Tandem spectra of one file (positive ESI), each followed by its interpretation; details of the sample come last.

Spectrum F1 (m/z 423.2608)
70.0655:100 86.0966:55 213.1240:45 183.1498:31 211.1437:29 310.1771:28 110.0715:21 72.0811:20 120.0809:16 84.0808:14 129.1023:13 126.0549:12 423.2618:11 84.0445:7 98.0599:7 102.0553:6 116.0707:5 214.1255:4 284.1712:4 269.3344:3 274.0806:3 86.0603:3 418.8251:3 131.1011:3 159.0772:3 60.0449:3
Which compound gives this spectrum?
Likely formula C21H34N4O5 ([M+H]+, ion C21H35N4O5+). Likely class: Polypeptides. (p = 0.98). Retention time: 1.5 min.
Peaks: 70.0655 C4H8N+ | 72.0811 C4H10N+ | 84.0445 C4H6NO+ | 84.0808 C5H10N+ | 86.0966 C5H12N+ | 98.0599 C5H8NO+ | 102.0553 C4H8NO2+ | 110.0715 C5H8N3+ | 116.0707 C5H10NO2+ | 120.0809 C8H10N+ | 126.0549 C6H8NO2+ | 183.1498 C10H19N2O+ | 211.1437 C11H19N2O2+ | 213.1240 C10H17N2O3+ | 310.1771 C15H24N3O4+ loss of C6H11NO | 423.2618 precursor
Possible structures for C21H34N4O5 [M+H]+ (probability): CC(C)CC(N)C(=O)N1CCCC1C(=O)N1CCCC1C(=O)N1CCCC1C(=O)O (in silico), p=12% | CCC(C)C(N)C(=O)N1CCCC1C(=O)N1CCCC1C(=O)N1CCCC1C(=O)O (in silico), p=9% | something else, p=79%

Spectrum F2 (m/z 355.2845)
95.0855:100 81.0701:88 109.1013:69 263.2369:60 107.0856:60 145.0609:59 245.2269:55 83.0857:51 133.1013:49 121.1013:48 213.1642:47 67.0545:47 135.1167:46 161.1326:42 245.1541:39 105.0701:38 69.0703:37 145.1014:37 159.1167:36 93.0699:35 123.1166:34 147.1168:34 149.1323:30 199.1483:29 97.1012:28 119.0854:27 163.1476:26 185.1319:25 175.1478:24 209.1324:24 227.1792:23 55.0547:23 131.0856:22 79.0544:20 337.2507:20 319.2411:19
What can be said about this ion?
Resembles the [M+H]+ spectrum of MG 18:3 (m/z 353.2686); the precursor differs by +H2. Formula C21H38O4, [M+H]+. The formula is firmer than the structure. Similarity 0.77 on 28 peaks. Retention time: 5.9 min.
Peaks: 55.0547 C4H7+ | 67.0545 C5H7+ | 69.0703 C5H9+ | 79.0544 C6H7+ | 81.0701 C6H9+ | 83.0857 C6H11+ | 93.0699 C7H9+ | 95.0855 C7H11+ | 97.1012 C7H13+ | 105.0701 C8H9+ | 107.0856 C8H11+ | 109.1013 C8H13+ | 119.0854 C9H11+ | 121.1013 C9H13+ | 123.1166 C9H15+ | 131.0856 C10H11+ | 133.1013 C10H13+ | 135.1167 C10H15+ | 145.1014 C11H13+ | 147.1168 C11H15+ | 149.1323 C11H17+ | 159.1167 C12H15+ loss of C9H24O4 | 161.1326 C12H17+ loss of C9H22O4 | 163.1476 C12H19+ loss of C9H20O4 | 175.1478 C13H19+ loss of C8H20O4 | 245.2269 C18H29+ loss of C3H10O4 | 263.2369 C18H31O+ loss of C3H8O3

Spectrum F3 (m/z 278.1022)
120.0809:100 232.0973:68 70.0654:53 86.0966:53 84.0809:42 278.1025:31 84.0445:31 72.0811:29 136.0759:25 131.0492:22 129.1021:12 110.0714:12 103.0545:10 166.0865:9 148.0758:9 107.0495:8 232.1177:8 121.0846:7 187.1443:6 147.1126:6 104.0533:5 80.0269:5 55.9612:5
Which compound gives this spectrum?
The ion is C14H16NO5+. (p = 0.99). Retention time: 1.2 min.
Peaks: 70.0654 C4H8N+ | 72.0811 C4H10N+ | 84.0445 C4H6NO+ loss of C10H10O4 | 84.0809 C5H10N+ loss of C9H6O5 | 103.0545 C8H7+ loss of C6H9NO5 | 107.0495 C7H7O+ loss of C7H9NO4 | 120.0809 C8H10N+ loss of C6H6O5 | 131.0492 C9H7O+ loss of C5H9NO4 | 136.0759 C8H10NO+ loss of C6H6O4 | 148.0758 C9H10NO+ loss of C5H6O4 | 166.0865 C9H12NO2+ loss of C5H4O3 | 232.0973 C13H14NO3+ loss of CH2O2 | 278.1025 precursor

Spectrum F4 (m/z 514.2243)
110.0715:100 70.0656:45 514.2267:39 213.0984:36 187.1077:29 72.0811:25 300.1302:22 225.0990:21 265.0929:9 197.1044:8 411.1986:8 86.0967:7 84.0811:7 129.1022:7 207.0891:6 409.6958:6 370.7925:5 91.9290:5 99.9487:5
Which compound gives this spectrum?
Likely formula C20H31N7O9 ([M+H]+, ion C20H32N7O9+). Likely class: Polypeptides. (p = 0.96). Retention time: 1.2 min.
Peaks: 70.0656 C4H8N+ | 72.0811 C4H10N+ | 84.0811 C5H10N+ | 86.0967 C5H12N+ | 110.0715 C5H8N3+ | 187.1077 C8H15N2O3+ | 213.0984 C8H13N4O3+ | 225.0990 C9H13N4O3+ | 411.1986 C17H27N6O6+ loss of C3H5NO3 | 514.2267 precursor
Possible structures for C20H31N7O9 [M+H]+ (probability): CC(C)C(NC(=O)C(N)CC(=O)O)C(=O)NC(CO)C(=O)NC(Cc1cnc[nH]1)C(=O)NCC(=O)O (in silico), p=21% | something else, p=79%

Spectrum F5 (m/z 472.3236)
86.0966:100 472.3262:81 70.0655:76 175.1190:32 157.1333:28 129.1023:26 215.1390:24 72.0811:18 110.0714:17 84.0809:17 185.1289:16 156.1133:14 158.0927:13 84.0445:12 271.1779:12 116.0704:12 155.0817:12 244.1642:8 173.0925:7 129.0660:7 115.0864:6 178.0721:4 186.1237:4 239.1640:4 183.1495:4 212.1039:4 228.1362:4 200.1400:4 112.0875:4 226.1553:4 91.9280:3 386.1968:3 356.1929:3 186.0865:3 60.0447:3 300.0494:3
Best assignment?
Likely formula C21H41N7O5 ([M+H]+, ion C21H42N7O5+). Likely class: Polypeptides. (p = 0.92). Retention time: 0.9 min.
Peaks: 70.0655 C4H8N+ | 72.0811 C4H10N+ | 84.0445 C4H6NO+ | 84.0809 C5H10N+ | 86.0966 C5H12N+ | 110.0714 C5H8N3+ | 115.0864 C5H11N2O+ | 116.0704 C5H10NO2+ | 129.0660 C5H9N2O2+ | 155.0817 C7H11N2O2+ | 156.1133 C7H14N3O+ | 157.1333 C8H17N2O+ | 158.0927 C6H12N3O2+ | 173.0925 C7H13N2O3+ | 175.1190 C6H15N4O2+ | 185.1289 C9H17N2O2+ | 215.1390 C10H19N2O3+ | 472.3262 precursor

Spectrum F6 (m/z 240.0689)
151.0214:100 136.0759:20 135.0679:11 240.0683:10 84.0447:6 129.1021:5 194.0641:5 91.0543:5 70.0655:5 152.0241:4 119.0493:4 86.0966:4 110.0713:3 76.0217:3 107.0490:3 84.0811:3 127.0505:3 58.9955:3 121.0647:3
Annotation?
Likely formula C11H13NO3S ([M+H]+, ion C11H14NO3S+). Likely class: Carboxylic acids and derivatives. (p = 0.79). Retention time: 0.7 min.
Peaks: 70.0655 C4H8N+ loss of C7H6O3S | 84.0447 C4H6NO+ loss of C7H8O2S | 91.0543 C7H7+ loss of C4H7NO3S | 135.0679 C8H9NO+• | 136.0759 C8H10NO+ loss of C3H4O2S | 151.0214 C8H7OS+ loss of C3H7NO2 | 194.0641 C10H12NOS+ loss of CH2O2 | 240.0683 precursor
Possible structures for C11H13NO3S [M+H]+ (probability): O=C(O)C1CSC(Cc2ccc(O)cc2)N1 (in silico), p=17% | something else, p=83%

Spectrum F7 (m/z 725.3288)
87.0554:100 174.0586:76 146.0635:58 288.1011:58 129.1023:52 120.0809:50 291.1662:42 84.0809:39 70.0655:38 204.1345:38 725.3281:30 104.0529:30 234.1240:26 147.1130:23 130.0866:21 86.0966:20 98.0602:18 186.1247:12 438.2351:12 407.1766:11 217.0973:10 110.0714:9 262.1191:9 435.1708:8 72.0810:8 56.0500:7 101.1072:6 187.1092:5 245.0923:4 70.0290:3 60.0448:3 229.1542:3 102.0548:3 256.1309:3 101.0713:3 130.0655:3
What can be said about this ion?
Likely formula C31H48N8O10S ([M+H]+, ion C31H49N8O10S+). Likely class: Polypeptides. (p = 0.96). Retention time: 2.6 min.
Peaks: 56.0500 C3H6N+ | 70.0655 C4H8N+ | 72.0810 C4H10N+ | 84.0809 C5H10N+ | 86.0966 C5H12N+ | 87.0554 C3H7N2O+ | 98.0602 C5H8NO+ | 101.1072 C5H13N2+ | 104.0529 C4H10NS+ | 110.0714 C5H8N3+ | 120.0809 C8H10N+ | 130.0866 C6H12NO2+ | 146.0635 C6H12NOS+ | 147.1130 C6H15N2O2+ | 174.0586 C7H12NO2S+ | 186.1247 C8H16N3O2+ | 204.1345 C8H18N3O3+ | 234.1240 C12H16N3O2+ | 262.1191 C13H16N3O3+ | 291.1662 C11H23N4O5+ | 725.3281 precursor
Possible structures for C31H48N8O10S [M+H]+ (probability): CSCCC(NC(C)=O)C(=O)NC(CC(N)=O)C(=O)NC(Cc1ccccc1)C(=O)NC(CO)C(=O)NCC(=O)NC(CCCCN)C(=O)O (in silico), p=20% | something else, p=80%

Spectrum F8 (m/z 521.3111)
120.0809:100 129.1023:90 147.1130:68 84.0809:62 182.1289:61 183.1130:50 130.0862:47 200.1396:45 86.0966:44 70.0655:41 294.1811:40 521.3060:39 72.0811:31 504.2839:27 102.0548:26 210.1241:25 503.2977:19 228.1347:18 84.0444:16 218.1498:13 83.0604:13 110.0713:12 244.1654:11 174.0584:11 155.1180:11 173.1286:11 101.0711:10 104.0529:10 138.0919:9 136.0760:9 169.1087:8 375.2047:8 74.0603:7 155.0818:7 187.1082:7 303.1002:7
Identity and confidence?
Likely formula C25H40N6O6 ([M+H]+, ion C25H41N6O6+). Likely class: Polypeptides. (p = 0.98). Retention time: 0.5 min.
Peaks: 70.0655 C4H8N+ | 72.0811 C4H10N+ | 74.0603 C3H8NO+ | 83.0604 C4H7N2+ | 84.0444 C4H6NO+ | 84.0809 C5H10N+ | 86.0966 C5H12N+ | 101.0711 C4H9N2O+ | 102.0548 C4H8NO2+ | 110.0713 C5H8N3+ | 120.0809 C8H10N+ | 130.0862 C6H12NO2+ | 136.0760 C8H10NO+ | 138.0919 C8H12NO+ | 147.1130 C6H15N2O2+ | 155.0818 C7H11N2O2+ | 155.1180 C8H15N2O+ | 169.1087 C7H13N4O+ | 173.1286 C8H17N2O2+ | 182.1289 C9H16N3O+ | 183.1130 C9H15N2O2+ | 187.1082 C8H15N2O3+ | 200.1396 C9H18N3O2+ | 210.1241 C10H16N3O2+ | 218.1498 C9H20N3O3+ | 228.1347 C10H18N3O3+ | 244.1654 C11H22N3O3+ | 294.1811 C15H24N3O3+ | 503.2977 C25H39N6O5+ loss of H2O | 504.2839 C25H38N5O6+ loss of NH3 | 521.3060 precursor
Possible structures for C25H40N6O6 [M+H]+ (probability): CC(C)C(NC(=O)C(N)CCC(N)=O)C(=O)NC(Cc1ccccc1)C(=O)NC(CCCCN)C(=O)O (in silico), p=22% | something else, p=78%

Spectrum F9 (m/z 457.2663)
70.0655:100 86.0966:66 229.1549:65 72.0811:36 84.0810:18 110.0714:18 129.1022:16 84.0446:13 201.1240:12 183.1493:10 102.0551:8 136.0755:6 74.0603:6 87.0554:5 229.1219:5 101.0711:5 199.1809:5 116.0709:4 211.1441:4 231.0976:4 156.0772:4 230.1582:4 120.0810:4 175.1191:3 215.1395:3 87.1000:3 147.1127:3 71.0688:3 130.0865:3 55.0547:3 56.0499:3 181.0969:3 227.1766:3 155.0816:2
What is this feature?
The ion is C21H37N4O7+. (p = 0.98). Retention time: 2.3 min.
Peaks: 70.0655 C4H8N+ | 72.0811 C4H10N+ | 74.0603 C3H8NO+ | 84.0446 C4H6NO+ | 84.0810 C5H10N+ | 86.0966 C5H12N+ | 87.0554 C3H7N2O+ | 101.0711 C4H9N2O+ | 102.0551 C4H8NO2+ | 110.0714 C5H8N3+ | 116.0709 C5H10NO2+ | 136.0755 C8H10NO+ | 183.1493 C10H19N2O+ | 199.1809 C11H23N2O+ | 201.1240 C9H17N2O3+ | 211.1441 C11H19N2O2+ | 229.1219 C15H17O2+ | 229.1549 C11H21N2O3+

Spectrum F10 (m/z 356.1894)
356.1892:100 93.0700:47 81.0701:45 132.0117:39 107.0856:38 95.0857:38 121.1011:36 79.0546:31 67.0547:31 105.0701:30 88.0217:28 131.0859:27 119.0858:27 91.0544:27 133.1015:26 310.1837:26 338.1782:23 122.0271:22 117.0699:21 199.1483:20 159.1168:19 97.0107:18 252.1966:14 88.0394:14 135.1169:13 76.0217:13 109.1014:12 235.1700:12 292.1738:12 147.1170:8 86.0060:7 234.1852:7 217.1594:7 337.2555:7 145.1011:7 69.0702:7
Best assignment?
Best ion formula, uncertain: C18H30NO4S+. (p = 0.79). Retention time: 4.4 min.
Peaks: 67.0547 C5H7+ | 69.0702 C5H9+ | 76.0217 C2H6NS+ | 79.0546 C6H7+ | 81.0701 C6H9+ | 86.0060 C3H4NS+ | 88.0217 C3H6NS+ | 88.0394 C3H6NO2+ | 91.0544 C7H7+ | 93.0700 C7H9+ | 95.0857 C7H11+ | 97.0107 C5H5S+ | 105.0701 C8H9+ | 107.0856 C8H11+ | 109.1014 C8H13+ | 117.0699 C9H9+ | 119.0858 C9H11+ | 121.1011 C9H13+ | 122.0271 C3H8NO2S+ | 131.0859 C10H11+ | 132.0117 C4H6NO2S+ | 133.1015 C10H13+ | 135.1169 C10H15+ | 145.1011 C11H13+ | 147.1170 C11H15+ | 159.1168 C12H15+ loss of C6H15NO4S | 199.1483 C15H19+ loss of C3H11NO4S | 217.1594 C15H21O+ loss of C3H9NO3S | 234.1852 C15H24NO+ loss of C3H6O3S | 235.1700 C15H23O2+ loss of C3H7NO2S | 252.1966 C15H26NO2+ loss of C3H4O2S | 292.1738 C17H26NOS+ loss of CH2O2 + H2O | 310.1837 C17H28NO2S+ loss of CH2O2 | 338.1782 C18H28NO3S+ loss of H2O | 356.1892 precursor

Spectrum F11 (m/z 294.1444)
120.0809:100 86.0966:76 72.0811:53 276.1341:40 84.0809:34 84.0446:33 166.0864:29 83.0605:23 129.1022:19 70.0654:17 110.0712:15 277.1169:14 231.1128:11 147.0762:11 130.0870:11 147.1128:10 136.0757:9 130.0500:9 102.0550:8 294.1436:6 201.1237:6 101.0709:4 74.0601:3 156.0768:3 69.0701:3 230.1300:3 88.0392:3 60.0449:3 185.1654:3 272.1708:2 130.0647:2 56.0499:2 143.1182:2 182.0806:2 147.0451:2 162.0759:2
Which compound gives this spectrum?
The ion is C14H20N3O4+. Likely class: Carboxylic acids and derivatives. (p = 1.00). Retention time: 0.7 min.
Peaks: 70.0654 C4H8N+ | 72.0811 C4H10N+ | 83.0605 C4H7N2+ | 84.0446 C4H6NO+ | 84.0809 C5H10N+ | 86.0966 C5H12N+ | 102.0550 C4H8NO2+ loss of C10H12N2O2 | 110.0712 C5H8N3+ loss of C9H12O4 | 120.0809 C8H10N+ loss of C6H10N2O4 | 130.0500 C5H8NO3+ loss of C9H12N2O | 130.0870 C6H12NO2+ loss of C8H8N2O2 | 136.0757 C8H10NO+ loss of C6H10N2O3 | 147.0762 C5H11N2O3+ loss of C9H9NO | 147.1128 C6H15N2O2+ loss of C8H5NO2 | 166.0864 C9H12NO2+ loss of C5H8N2O2 | 201.1237 C9H17N2O3+ loss of C5H3NO | 231.1128 C13H15N2O2+ loss of CH5NO2 | 276.1341 C14H18N3O3+ loss of H2O | 294.1436 precursor

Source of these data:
Organism or sample type: Mus musculus
Acquired on: Q Exactive
Preparation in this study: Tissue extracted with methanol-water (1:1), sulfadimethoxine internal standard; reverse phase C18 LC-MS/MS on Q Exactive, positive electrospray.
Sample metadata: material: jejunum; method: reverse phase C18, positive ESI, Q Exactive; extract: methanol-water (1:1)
Project: ABX 3D Mouse Plates 1-16
Accession: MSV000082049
